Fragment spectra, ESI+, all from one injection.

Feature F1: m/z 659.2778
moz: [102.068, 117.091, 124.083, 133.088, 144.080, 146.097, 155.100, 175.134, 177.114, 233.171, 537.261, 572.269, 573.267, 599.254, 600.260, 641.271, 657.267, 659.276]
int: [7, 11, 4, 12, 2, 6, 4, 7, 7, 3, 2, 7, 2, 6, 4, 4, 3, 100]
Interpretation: Formula C34H40F2N2O9 ([M+H]+), rings plus double bonds: 15. No structure assigned. Eluted at 915 s.
Assigned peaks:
  659.276 precursor
  641.271 C34H39F2N2O8+
  600.260 C32H39FNO9+
  599.254 C33H37F2O8+
  175.134 C9H19O3+
  146.097 C10H12N+
  117.091 C6H13O2+

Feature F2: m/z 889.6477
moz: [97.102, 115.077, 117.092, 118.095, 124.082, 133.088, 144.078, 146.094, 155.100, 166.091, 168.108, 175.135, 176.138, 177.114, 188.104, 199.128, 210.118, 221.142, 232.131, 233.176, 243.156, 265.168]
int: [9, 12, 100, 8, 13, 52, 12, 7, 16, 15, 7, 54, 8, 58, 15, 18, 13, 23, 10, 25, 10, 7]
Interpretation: Likely formula C45H92O16 ([M+H]+, ion C45H93O16+). Class: Organooxygen compounds. (p = 0.91). Eluted at 1120 s.
Assigned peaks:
  265.168 C12H25O6+
  233.176 C12H25O4+
  175.135 C9H19O3+
  117.092 C6H13O2+
  115.077 C6H11O2+
  97.102 C7H13+
Structure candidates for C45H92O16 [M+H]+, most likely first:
  CC(O)COC(C)COC(C)COC(C)COC(C)COC(C)COC(C)COC(C)COC(C)COC(C)COC(C)COC(C)COC(C)COC(C)COC(C)CO (36%)
  something else (64%)

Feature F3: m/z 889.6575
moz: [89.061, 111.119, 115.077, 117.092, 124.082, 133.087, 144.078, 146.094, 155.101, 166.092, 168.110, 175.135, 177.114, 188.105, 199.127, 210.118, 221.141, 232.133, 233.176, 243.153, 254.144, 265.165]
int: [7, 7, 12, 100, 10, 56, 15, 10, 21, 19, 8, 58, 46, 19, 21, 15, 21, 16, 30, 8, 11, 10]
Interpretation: Likely formula C45H92O16 ([M+H]+, ion C45H93O16+). Class: Organooxygen compounds. (p = 0.92). Eluted at 1184 s.
Assigned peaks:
  265.165 C12H25O6+
  233.176 C12H25O4+
  175.135 C9H19O3+
  117.092 C6H13O2+
  115.077 C6H11O2+
  111.119 C8H15+
  89.061 C4H9O2+
Structure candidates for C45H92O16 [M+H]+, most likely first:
  CC(O)COC(C)COC(C)COC(C)COC(C)COC(C)COC(C)COC(C)COC(C)COC(C)COC(C)COC(C)COC(C)COC(C)COC(C)CO (36%)
  something else (64%)

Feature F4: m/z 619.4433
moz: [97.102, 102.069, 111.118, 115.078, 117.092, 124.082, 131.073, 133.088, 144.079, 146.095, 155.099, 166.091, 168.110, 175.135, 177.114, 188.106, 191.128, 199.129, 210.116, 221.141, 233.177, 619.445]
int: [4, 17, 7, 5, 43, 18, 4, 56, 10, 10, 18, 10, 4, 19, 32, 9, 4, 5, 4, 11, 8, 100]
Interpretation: Likely formula C31H64O10 ([M+Na]+, ion C31H64NaO10+). (p = 0.93). Eluted at 1320 s.
Assigned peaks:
  619.445 precursor
  233.177 C12H25O4+
  191.128 C9H19O4+
  175.135 C9H19O3+
  117.092 C6H13O2+
  115.078 C6H11O2+
  111.118 C8H15+
  97.102 C7H13+

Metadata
Source: Nostoc calcicola
Acquired on: impact
Preparation in this study: Cyanobacterial extracts fractionated by activity-guided chromatography; bioactive fractions analysed by LC-HRMS/MS (Bruker impact QTOF) and GNPS dereplication.
Sample metadata: fraction: BA7
Dataset: Fractionation of strain 142 and 5
MassIVE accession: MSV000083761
